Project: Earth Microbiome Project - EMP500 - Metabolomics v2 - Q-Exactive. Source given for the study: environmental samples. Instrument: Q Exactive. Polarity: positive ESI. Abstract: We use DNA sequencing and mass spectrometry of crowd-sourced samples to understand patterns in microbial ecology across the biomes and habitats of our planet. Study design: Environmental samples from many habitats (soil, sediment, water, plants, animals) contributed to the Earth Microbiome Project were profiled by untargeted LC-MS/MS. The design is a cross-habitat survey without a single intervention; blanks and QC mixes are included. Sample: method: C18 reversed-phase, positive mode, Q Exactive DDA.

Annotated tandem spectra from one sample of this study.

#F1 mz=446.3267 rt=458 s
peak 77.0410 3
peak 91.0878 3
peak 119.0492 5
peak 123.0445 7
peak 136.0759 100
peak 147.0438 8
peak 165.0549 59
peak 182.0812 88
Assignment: Ion formula C27H44NO4+; adduct and structure open. Class: Carboxylic acids and derivatives.
Peaks: m/z 119.0492 C8H7O+ | m/z 123.0445 C7H7O2+ | m/z 136.0759 C8H10NO+ | m/z 147.0438 C9H7O2+ | m/z 165.0549 C9H9O3+ | m/z 182.0812 C9H12NO3+

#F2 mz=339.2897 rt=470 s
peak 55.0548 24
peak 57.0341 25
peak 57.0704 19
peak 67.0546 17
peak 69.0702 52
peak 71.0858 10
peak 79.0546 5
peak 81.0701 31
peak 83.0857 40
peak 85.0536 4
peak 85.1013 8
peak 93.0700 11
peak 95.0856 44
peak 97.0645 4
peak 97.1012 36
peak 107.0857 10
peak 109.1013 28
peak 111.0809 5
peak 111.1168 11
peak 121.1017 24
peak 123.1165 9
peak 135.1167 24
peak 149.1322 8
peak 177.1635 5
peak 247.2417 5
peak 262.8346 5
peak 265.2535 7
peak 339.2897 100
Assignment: C21H39O3+; most likely C21H40O4 as [M+H-H2O]+. No structure assigned. Class: Glycerolipids.
Peaks: m/z 55.0548 C4H7+ | m/z 57.0341 C3H5O+ | m/z 57.0704 C4H9+ | m/z 67.0546 C5H7+ | m/z 69.0702 C5H9+ | m/z 71.0858 C5H11+ | m/z 79.0546 C6H7+ | m/z 81.0701 C6H9+ | m/z 83.0857 C6H11+ | m/z 85.1013 C6H13+ | m/z 93.0700 C7H9+ | m/z 95.0856 C7H11+ | m/z 97.0645 C6H9O+ | m/z 97.1012 C7H13+ | m/z 107.0857 C8H11+ | m/z 109.1013 C8H13+ | m/z 111.0809 C7H11O+ | m/z 111.1168 C8H15+ | m/z 121.1017 C9H13+ | m/z 123.1165 C9H15+ | m/z 135.1167 C10H15+ | m/z 149.1322 C11H17+ (C10H22O3 lost) | m/z 177.1635 C13H21+ (C8H18O3 lost) | m/z 247.2417 C18H31+ (C3H8O3 lost) | m/z 265.2535 C18H33O+ (C3H6O2 lost) | m/z 339.2897 C21H39O3+ precursor

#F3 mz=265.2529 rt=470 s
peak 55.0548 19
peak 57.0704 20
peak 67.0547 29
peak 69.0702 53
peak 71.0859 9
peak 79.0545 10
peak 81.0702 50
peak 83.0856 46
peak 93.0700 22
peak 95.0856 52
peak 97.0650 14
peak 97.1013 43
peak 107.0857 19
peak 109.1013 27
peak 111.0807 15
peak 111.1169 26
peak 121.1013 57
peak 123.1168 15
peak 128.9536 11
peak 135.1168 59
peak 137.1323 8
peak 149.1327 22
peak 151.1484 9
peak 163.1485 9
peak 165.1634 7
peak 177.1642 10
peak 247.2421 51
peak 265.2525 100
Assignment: Ion formula C18H33O+; adduct and structure open. Class: Fatty Acyls.
Peaks: m/z 55.0548 C4H7+ | m/z 57.0704 C4H9+ | m/z 67.0547 C5H7+ (C13H26O lost) | m/z 69.0702 C5H9+ (C13H24O lost) | m/z 71.0859 C5H11+ (C13H22O lost) | m/z 79.0545 C6H7+ (C12H26O lost) | m/z 81.0702 C6H9+ (C12H24O lost) | m/z 83.0856 C6H11+ (C12H22O lost) | m/z 93.0700 C7H9+ (C11H24O lost) | m/z 95.0856 C7H11+ (C11H22O lost) | m/z 97.0650 C6H9O+ (C12H24 lost) | m/z 97.1013 C7H13+ (C11H20O lost) | m/z 107.0857 C8H11+ (C10H22O lost) | m/z 109.1013 C8H13+ (C10H20O lost) | m/z 111.0807 C7H11O+ (C11H22 lost) | m/z 111.1169 C8H15+ (C10H18O lost) | m/z 121.1013 C9H13+ (C9H20O lost) | m/z 123.1168 C9H15+ (C9H18O lost) | m/z 135.1168 C10H15+ (C8H18O lost) | m/z 137.1323 C10H17+ (C8H16O lost) | m/z 149.1327 C11H17+ (C7H16O lost) | m/z 151.1484 C11H19+ (C7H14O lost) | m/z 163.1485 C12H19+ (C6H14O lost) | m/z 165.1634 C12H21+ (C6H12O lost) | m/z 177.1642 C13H21+ (C5H12O lost) | m/z 247.2421 C18H31+ (H2O lost) | m/z 265.2525 C18H33O+ precursor

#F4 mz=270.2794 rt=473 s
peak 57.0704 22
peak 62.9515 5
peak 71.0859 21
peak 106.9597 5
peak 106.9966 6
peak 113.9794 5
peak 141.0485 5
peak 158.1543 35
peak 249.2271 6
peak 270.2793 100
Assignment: C17H36NO+; most likely C17H35NO as [M+H]+. No structure assigned.
Ranked candidates for C17H35NO [M+H]+: N,N-bis(2-ethylhexyl)formamide, CCCCC(CC)CN(C=O)CC(CC)CCCC 0.28 | N,N-dioctylformamide, CCCCCCCCN(C=O)CCCCCCCC 0.06 | N-octylnonanamide, CCCCCCCCNC(=O)CCCCCCCC 0.04 | none of these 0.62
Peaks: m/z 57.0704 C4H9+ | m/z 71.0859 C5H11+ (C12H25NO lost) | m/z 158.1543 C9H20NO+ (C8H16 lost) | m/z 270.2793 C17H36NO+ precursor

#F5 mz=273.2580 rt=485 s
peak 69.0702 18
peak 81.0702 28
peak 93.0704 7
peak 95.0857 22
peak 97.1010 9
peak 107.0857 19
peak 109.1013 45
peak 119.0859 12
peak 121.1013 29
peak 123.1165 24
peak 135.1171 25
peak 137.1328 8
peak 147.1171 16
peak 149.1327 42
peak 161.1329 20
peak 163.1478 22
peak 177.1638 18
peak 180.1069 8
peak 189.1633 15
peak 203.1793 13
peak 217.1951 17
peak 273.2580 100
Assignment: Ion formula C20H33+; adduct and structure open.
Peaks: m/z 69.0702 C5H9+ | m/z 81.0702 C6H9+ (C14H24 lost) | m/z 93.0704 C7H9+ (C13H24 lost) | m/z 95.0857 C7H11+ (C13H22 lost) | m/z 97.1010 C7H13+ (C13H20 lost) | m/z 107.0857 C8H11+ (C12H22 lost) | m/z 109.1013 C8H13+ (C12H20 lost) | m/z 119.0859 C9H11+ (C11H22 lost) | m/z 121.1013 C9H13+ (C11H20 lost) | m/z 123.1165 C9H15+ (C11H18 lost) | m/z 135.1171 C10H15+ (C10H18 lost) | m/z 137.1328 C10H17+ (C10H16 lost) | m/z 147.1171 C11H15+ (C9H18 lost) | m/z 149.1327 C11H17+ (C9H16 lost) | m/z 161.1329 C12H17+ (C8H16 lost) | m/z 163.1478 C12H19+ (C8H14 lost) | m/z 177.1638 C13H21+ (C7H12 lost) | m/z 189.1633 C14H21+ (C6H12 lost) | m/z 203.1793 C15H23+ (C5H10 lost) | m/z 217.1951 C16H25+ (C4H8 lost) | m/z 273.2580 C20H33+ precursor

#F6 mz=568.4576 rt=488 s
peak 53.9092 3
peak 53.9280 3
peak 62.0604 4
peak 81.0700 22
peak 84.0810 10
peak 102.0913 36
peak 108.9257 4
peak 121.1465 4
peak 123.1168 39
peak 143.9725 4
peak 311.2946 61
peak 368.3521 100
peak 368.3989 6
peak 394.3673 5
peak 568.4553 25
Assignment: Ion formula C33H62NO6+; adduct and structure open. Class: Fatty Acyls.
Peaks: m/z 81.0700 C6H9+ | m/z 84.0810 C5H10N+ | m/z 102.0913 C5H12NO+ | m/z 123.1168 C9H15+ | m/z 311.2946 C20H39O2+ | m/z 368.3521 C23H46NO2+ | m/z 394.3673 C25H48NO2+ (C8H14O4 lost) | m/z 568.4553 C33H62NO6+ precursor

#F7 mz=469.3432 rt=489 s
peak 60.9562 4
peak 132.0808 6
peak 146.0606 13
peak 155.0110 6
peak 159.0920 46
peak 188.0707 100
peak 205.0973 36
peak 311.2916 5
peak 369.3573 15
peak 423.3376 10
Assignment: C29H45N2O3+; most likely C29H44N2O3 as [M+H]+. No structure assigned. Class: Carboxylic acids and derivatives.
Peaks: m/z 132.0808 C9H10N+ | m/z 146.0606 C9H8NO+ | m/z 159.0920 C10H11N2+ | m/z 188.0707 C11H10NO2+ | m/z 205.0973 C11H13N2O2+ | m/z 423.3376 C28H43N2O+ (CH2O2 lost)

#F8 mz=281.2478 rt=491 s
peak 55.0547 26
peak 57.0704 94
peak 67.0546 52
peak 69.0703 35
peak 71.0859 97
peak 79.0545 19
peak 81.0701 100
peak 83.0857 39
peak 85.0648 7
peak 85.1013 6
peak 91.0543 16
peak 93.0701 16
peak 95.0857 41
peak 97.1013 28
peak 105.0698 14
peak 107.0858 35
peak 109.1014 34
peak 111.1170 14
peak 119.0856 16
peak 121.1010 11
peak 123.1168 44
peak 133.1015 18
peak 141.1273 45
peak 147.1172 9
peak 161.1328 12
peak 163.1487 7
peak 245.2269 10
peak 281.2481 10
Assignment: Ion formula C18H33O2+; adduct and structure open. Class: Fatty Acyls.
Peaks: m/z 55.0547 C4H7+ | m/z 57.0704 C4H9+ | m/z 67.0546 C5H7+ | m/z 69.0703 C5H9+ | m/z 71.0859 C5H11+ | m/z 79.0545 C6H7+ | m/z 81.0701 C6H9+ | m/z 83.0857 C6H11+ (C12H22O2 lost) | m/z 85.0648 C5H9O+ (C13H24O lost) | m/z 85.1013 C6H13+ (C12H20O2 lost) | m/z 91.0543 C7H7+ (C11H26O2 lost) | m/z 93.0701 C7H9+ (C11H24O2 lost) | m/z 95.0857 C7H11+ (C11H22O2 lost) | m/z 97.1013 C7H13+ (C11H20O2 lost) | m/z 105.0698 C8H9+ (C10H24O2 lost) | m/z 107.0858 C8H11+ (C10H22O2 lost) | m/z 109.1014 C8H13+ (C10H20O2 lost) | m/z 111.1170 C8H15+ (C10H18O2 lost) | m/z 119.0856 C9H11+ (C9H22O2 lost) | m/z 121.1010 C9H13+ (C9H20O2 lost) | m/z 123.1168 C9H15+ (C9H18O2 lost) | m/z 133.1015 C10H13+ (C8H20O2 lost) | m/z 141.1273 C9H17O+ (C9H16O lost) | m/z 147.1172 C11H15+ (C7H18O2 lost) | m/z 163.1487 C12H19+ (C6H14O2 lost) | m/z 245.2269 C18H29+ (2 H2O lost) | m/z 281.2481 C18H33O2+ precursor

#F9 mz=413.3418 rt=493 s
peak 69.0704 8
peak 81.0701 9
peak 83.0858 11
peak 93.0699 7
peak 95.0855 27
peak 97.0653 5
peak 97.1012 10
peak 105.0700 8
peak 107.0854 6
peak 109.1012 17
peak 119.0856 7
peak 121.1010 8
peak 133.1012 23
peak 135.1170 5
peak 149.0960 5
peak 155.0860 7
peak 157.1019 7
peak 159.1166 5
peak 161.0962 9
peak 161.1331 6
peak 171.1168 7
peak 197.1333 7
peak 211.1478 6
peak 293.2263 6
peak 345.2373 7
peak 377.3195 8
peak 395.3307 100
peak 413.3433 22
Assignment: Ion formula C28H45O2+; adduct and structure open.
Peaks: m/z 69.0704 C5H9+ | m/z 81.0701 C6H9+ | m/z 83.0858 C6H11+ | m/z 93.0699 C7H9+ | m/z 95.0855 C7H11+ | m/z 97.0653 C6H9O+ | m/z 97.1012 C7H13+ | m/z 105.0700 C8H9+ | m/z 107.0854 C8H11+ | m/z 109.1012 C8H13+ | m/z 119.0856 C9H11+ | m/z 121.1010 C9H13+ | m/z 133.1012 C10H13+ | m/z 135.1170 C10H15+ | m/z 149.0960 C10H13O+ | m/z 155.0860 C12H11+ | m/z 157.1019 C12H13+ | m/z 159.1166 C12H15+ | m/z 161.0962 C11H13O+ | m/z 161.1331 C12H17+ | m/z 171.1168 C13H15+ | m/z 197.1333 C15H17+ | m/z 211.1478 C16H19+ | m/z 377.3195 C28H41+ (2 H2O lost) | m/z 395.3307 C28H43O+ (H2O lost) | m/z 413.3433 C28H45O2+ precursor

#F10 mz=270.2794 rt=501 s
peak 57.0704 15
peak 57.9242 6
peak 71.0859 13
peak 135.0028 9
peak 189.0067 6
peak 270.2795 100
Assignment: Ion formula C17H36NO+; adduct and structure open.
Peaks: m/z 57.0704 C4H9+ | m/z 71.0859 C5H11+ (C12H25NO lost) | m/z 270.2795 C17H36NO+ precursor

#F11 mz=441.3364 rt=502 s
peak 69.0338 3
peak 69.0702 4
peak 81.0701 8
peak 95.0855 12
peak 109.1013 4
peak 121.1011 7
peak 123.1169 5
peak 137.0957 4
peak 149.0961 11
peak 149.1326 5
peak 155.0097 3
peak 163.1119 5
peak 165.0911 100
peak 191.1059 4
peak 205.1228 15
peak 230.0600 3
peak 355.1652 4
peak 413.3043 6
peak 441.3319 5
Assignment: Ion formula C29H45O3+; adduct and structure open.
Peaks: m/z 69.0702 C5H9+ | m/z 81.0701 C6H9+ | m/z 95.0855 C7H11+ | m/z 109.1013 C8H13+ | m/z 121.1011 C9H13+ | m/z 123.1169 C9H15+ | m/z 149.0961 C10H13O+ | m/z 149.1326 C11H17+ | m/z 163.1119 C11H15O+ | m/z 165.0911 C10H13O2+ | m/z 191.1059 C12H15O2+ | m/z 205.1228 C13H17O2+ | m/z 413.3043 C27H41O3+ (C2H4 lost) | m/z 441.3319 C29H45O3+ precursor

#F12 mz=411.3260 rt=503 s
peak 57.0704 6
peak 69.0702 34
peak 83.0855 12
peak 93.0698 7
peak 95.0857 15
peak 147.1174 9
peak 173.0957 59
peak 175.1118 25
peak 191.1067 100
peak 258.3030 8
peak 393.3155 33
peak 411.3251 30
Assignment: Ion formula C28H43O2+; adduct and structure open. Class: Steroids and steroid derivatives.
Peaks: m/z 57.0704 C4H9+ | m/z 69.0702 C5H9+ | m/z 83.0855 C6H11+ | m/z 93.0698 C7H9+ | m/z 95.0857 C7H11+ | m/z 147.1174 C11H15+ | m/z 173.0957 C12H13O+ | m/z 175.1118 C12H15O+ | m/z 191.1067 C12H15O2+ | m/z 393.3155 C28H41O+ (H2O lost) | m/z 411.3251 C28H43O2+ precursor

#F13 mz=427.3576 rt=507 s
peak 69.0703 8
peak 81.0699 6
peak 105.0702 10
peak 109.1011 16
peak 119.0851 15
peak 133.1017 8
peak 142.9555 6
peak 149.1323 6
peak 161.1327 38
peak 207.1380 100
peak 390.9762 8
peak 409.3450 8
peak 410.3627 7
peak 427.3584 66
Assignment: Ion formula C29H47O2+; adduct and structure open.
Peaks: m/z 69.0703 C5H9+ | m/z 81.0699 C6H9+ | m/z 105.0702 C8H9+ | m/z 109.1011 C8H13+ | m/z 119.0851 C9H11+ | m/z 133.1017 C10H13+ | m/z 149.1323 C11H17+ | m/z 161.1327 C12H17+ | m/z 207.1380 C13H19O2+ | m/z 427.3584 C29H47O2+ precursor

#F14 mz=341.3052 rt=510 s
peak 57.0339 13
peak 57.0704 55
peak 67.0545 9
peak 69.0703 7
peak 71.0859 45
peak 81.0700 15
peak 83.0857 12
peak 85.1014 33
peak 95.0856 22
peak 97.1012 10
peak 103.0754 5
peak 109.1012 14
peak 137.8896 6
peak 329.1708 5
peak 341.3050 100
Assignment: Ion formula C21H41O3+; adduct and structure open. Class: Glycerolipids.
Peaks: m/z 57.0339 C3H5O+ | m/z 57.0704 C4H9+ | m/z 67.0545 C5H7+ | m/z 69.0703 C5H9+ | m/z 71.0859 C5H11+ | m/z 81.0700 C6H9+ | m/z 83.0857 C6H11+ | m/z 85.1014 C6H13+ | m/z 95.0856 C7H11+ | m/z 97.1012 C7H13+ | m/z 103.0754 C5H11O2+ | m/z 109.1012 C8H13+ | m/z 341.3050 C21H41O3+ precursor

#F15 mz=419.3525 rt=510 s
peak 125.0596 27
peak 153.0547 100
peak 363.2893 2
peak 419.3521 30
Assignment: Ion formula C27H47O3+; adduct and structure open. Class: Prenol lipids.
Peaks: m/z 125.0596 C7H9O2+ | m/z 153.0547 C8H9O3+ | m/z 419.3521 C27H47O3+ precursor

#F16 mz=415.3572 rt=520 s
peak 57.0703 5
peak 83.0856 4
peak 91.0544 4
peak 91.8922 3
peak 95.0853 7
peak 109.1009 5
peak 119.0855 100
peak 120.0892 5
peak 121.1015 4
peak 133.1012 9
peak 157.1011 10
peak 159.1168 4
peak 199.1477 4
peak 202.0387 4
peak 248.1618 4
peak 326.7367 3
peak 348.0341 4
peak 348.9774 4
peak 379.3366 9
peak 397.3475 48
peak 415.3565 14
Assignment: Ion formula C28H47O2+; adduct and structure open. Class: Steroids and steroid derivatives.
Peaks: m/z 57.0703 C4H9+ | m/z 83.0856 C6H11+ | m/z 91.0544 C7H7+ | m/z 95.0853 C7H11+ | m/z 109.1009 C8H13+ | m/z 119.0855 C9H11+ | m/z 121.1015 C9H13+ | m/z 133.1012 C10H13+ | m/z 157.1011 C12H13+ | m/z 199.1477 C15H19+ | m/z 379.3366 C28H43+ (2 H2O lost) | m/z 397.3475 C28H45O+ (H2O lost) | m/z 415.3565 C28H47O2+ precursor

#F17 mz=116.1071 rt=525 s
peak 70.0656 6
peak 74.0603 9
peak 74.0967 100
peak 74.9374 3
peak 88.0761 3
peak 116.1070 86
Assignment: Ion formula C6H14NO+; adduct and structure open.
Peaks: m/z 70.0656 C4H8N+ (C2H6O lost) | m/z 74.0603 C3H8NO+ (C3H6 lost) | m/z 74.0967 C4H12N+ (C2H2O lost) | m/z 116.1070 C6H14NO+ precursor

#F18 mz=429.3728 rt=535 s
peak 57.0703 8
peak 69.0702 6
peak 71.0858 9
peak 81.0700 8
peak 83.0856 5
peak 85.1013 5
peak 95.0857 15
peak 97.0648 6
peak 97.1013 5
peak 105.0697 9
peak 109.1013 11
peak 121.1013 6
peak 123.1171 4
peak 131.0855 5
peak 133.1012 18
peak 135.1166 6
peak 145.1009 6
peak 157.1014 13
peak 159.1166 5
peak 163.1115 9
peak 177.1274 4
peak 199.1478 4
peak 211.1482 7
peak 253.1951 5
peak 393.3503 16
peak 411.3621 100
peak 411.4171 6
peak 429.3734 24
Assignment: C29H49O2+; most likely C29H48O2 as [M+H]+. No structure assigned. Class: Steroids and steroid derivatives.
Ranked candidates for C29H48O2 [M+H]+: 6alpha-hydroxystigmast-4-en-3-one, CCC(CCC(C)C1CCC2C3CC(O)C4=CC(=O)CCC4(C)C3CCC12C)C(C)C 0.06 | CCC(CCC(C)C1CCC2C3C(=O)C=C4CC(O)CCC4(C)C3CCC12C)C(C)C 0.06 | none of these 0.88
Peaks: m/z 57.0703 C4H9+ | m/z 69.0702 C5H9+ | m/z 71.0858 C5H11+ | m/z 81.0700 C6H9+ | m/z 83.0856 C6H11+ | m/z 85.1013 C6H13+ | m/z 95.0857 C7H11+ | m/z 97.0648 C6H9O+ | m/z 97.1013 C7H13+ | m/z 105.0697 C8H9+ | m/z 109.1013 C8H13+ | m/z 121.1013 C9H13+ | m/z 123.1171 C9H15+ | m/z 131.0855 C10H11+ | m/z 133.1012 C10H13+ | m/z 135.1166 C10H15+ | m/z 145.1009 C11H13+ | m/z 157.1014 C12H13+ | m/z 159.1166 C12H15+ | m/z 163.1115 C11H15O+ | m/z 177.1274 C12H17O+ | m/z 199.1478 C15H19+ | m/z 211.1482 C16H19+ | m/z 411.3621 C29H47O+ (H2O lost) | m/z 429.3734 C29H49O2+ precursor

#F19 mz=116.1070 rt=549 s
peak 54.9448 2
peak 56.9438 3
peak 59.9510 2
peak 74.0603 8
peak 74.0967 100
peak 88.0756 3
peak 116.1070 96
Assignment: Ion formula C6H14NO+; adduct and structure open.
Peaks: m/z 74.0603 C3H8NO+ (C3H6 lost) | m/z 74.0967 C4H12N+ (C2H2O lost) | m/z 116.1070 C6H14NO+ precursor

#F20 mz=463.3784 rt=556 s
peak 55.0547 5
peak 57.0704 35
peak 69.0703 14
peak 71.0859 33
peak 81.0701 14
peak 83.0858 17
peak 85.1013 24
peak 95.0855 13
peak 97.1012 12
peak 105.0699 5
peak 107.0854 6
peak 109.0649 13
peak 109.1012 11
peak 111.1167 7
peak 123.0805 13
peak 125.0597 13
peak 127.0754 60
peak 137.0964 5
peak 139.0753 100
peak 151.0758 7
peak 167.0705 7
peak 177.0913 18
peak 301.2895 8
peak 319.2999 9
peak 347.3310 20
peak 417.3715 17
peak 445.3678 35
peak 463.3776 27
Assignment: Ion formula C29H51O4+; adduct and structure open.
Peaks: m/z 55.0547 C4H7+ | m/z 57.0704 C4H9+ | m/z 69.0703 C5H9+ | m/z 71.0859 C5H11+ | m/z 81.0701 C6H9+ | m/z 83.0858 C6H11+ | m/z 85.1013 C6H13+ | m/z 95.0855 C7H11+ | m/z 97.1012 C7H13+ | m/z 105.0699 C8H9+ | m/z 107.0854 C8H11+ | m/z 109.0649 C7H9O+ | m/z 109.1012 C8H13+ | m/z 111.1167 C8H15+ | m/z 123.0805 C8H11O+ | m/z 125.0597 C7H9O2+ | m/z 127.0754 C7H11O2+ | m/z 137.0964 C9H13O+ | m/z 139.0753 C8H11O2+ | m/z 151.0758 C9H11O2+ | m/z 167.0705 C9H11O3+ | m/z 177.0913 C11H13O2+ | m/z 301.2895 C22H37+ (C7H14O4 lost) | m/z 319.2999 C22H39O+ (C7H12O3 lost) | m/z 347.3310 C24H43O+ (C5H8O3 lost) | m/z 417.3715 C28H49O2+ (CH2O2 lost) | m/z 445.3678 C29H49O3+ (H2O lost) | m/z 463.3776 C29H51O4+ precursor

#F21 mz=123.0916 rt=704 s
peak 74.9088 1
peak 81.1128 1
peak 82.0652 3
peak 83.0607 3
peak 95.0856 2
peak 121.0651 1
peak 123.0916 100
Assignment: Ion formula C7H11N2+; adduct and structure open.
Peaks: m/z 82.0652 C5H8N+ (C2H3N lost) | m/z 83.0607 C4H7N2+ (C3H4 lost) | m/z 123.0916 C7H11N2+ precursor

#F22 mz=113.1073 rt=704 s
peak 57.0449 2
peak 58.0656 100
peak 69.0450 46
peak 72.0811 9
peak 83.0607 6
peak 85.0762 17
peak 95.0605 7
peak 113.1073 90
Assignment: C6H13N2+; most likely C6H12N2 as [M+H]+. No structure assigned. Class: Organonitrogen compounds.
Ranked candidates for C6H13N2 [M]+: cyanomethyl-ethyl-dimethylazanium, CC[N+](C)(C)CC#N 0.15 | none of these 0.85
Peaks: m/z 58.0656 C3H8N+ (C3H5N lost) | m/z 69.0450 C3H5N2+ (C3H8 lost) | m/z 72.0811 C4H10N+ (C2H3N lost) | m/z 83.0607 C4H7N2+ (C2H6 lost) | m/z 85.0762 C4H9N2+ (C2H4 lost) | m/z 113.1073 C6H13N2+ precursor
